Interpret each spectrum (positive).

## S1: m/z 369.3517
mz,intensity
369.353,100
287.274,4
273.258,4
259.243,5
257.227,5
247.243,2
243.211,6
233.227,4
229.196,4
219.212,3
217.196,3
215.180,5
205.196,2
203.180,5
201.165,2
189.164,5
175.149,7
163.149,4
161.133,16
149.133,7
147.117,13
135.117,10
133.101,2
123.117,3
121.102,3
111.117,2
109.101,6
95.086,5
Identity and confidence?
Composition C27H45+; not identified further. Class: Steroids and steroid derivatives. Observed at 29.1 min.
Annotated peaks: 95.086 C7H11+; 109.101 C8H13+; 111.117 C8H15+; 121.102 C9H13+; 123.117 C9H15+; 133.101 C10H13+; 135.117 C10H15+; 147.117 C11H15+; 149.133 C11H17+; 161.133 C12H17+; 163.149 C12H19+; 175.149 C13H19+; 189.164 C14H21+; 201.165 C15H21+; 203.180 C15H23+; 205.196 C15H25+; 215.180 C16H23+; 217.196 C16H25+; 219.212 C16H27+; 229.196 C17H25+; 233.227 C17H29+; 243.211 C18H27+; 247.243 C18H31+; 257.227 C19H29+; 259.243 C19H31+; 273.258 C20H33+ loss of C7H12; 287.274 C21H35+ loss of C6H10; 369.353 C27H45+ precursor

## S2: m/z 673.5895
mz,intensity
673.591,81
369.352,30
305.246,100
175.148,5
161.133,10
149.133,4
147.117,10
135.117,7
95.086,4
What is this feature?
Ion C45H78NaO2+, likely [M+Na]+ of C45H78O2; structure open. Class: Steroids and steroid derivatives. Observed at 29.1 min.
Annotated peaks: 95.086 C7H11+; 135.117 C10H15+; 147.117 C11H15+; 149.133 C11H17+; 161.133 C12H17+; 175.148 C13H19+; 305.246 C18H34NaO2+; 369.352 C27H45+; 673.591 C45H78NaO2+ precursor

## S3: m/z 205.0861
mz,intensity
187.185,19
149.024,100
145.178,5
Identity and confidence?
Composition C12H13O3+; not identified further. Observed at 29.6 min.
Chance of each structure for C12H14O4 [M+H-H2O]+: Diethyl phthalate, CCOC(=O)c1ccccc1C(=O)OCC, p=7%; Monobutyl phthalate, CCCCOC(=O)c1ccccc1C(=O)O, p=3%; none of these, p=90%
Annotated peaks: 149.024 C8H5O3+ loss of C4H8

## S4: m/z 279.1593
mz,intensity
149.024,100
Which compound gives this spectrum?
Ion C16H23O4+, likely [M+H]+ of C16H22O4; structure open. Class: Benzene and substituted derivatives. Observed at 32.7 min.
Chance of each structure for C16H22O4 [M+H]+: Dibutyl phthalate, CCCCOC(=O)c1ccccc1C(=O)OCCCC, p=30%; Octyl hydrogen phthalate, CCCCCCCCOC(=O)c1ccccc1C(=O)O, p=6%; Diisobutyl phthalate, CC(C)COC(=O)c1ccccc1C(=O)OCC(C)C, p=6%; none of these, p=58%
Annotated peaks: 149.024 C8H5O3+

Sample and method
Instrument: LTQ Velos ETD
Study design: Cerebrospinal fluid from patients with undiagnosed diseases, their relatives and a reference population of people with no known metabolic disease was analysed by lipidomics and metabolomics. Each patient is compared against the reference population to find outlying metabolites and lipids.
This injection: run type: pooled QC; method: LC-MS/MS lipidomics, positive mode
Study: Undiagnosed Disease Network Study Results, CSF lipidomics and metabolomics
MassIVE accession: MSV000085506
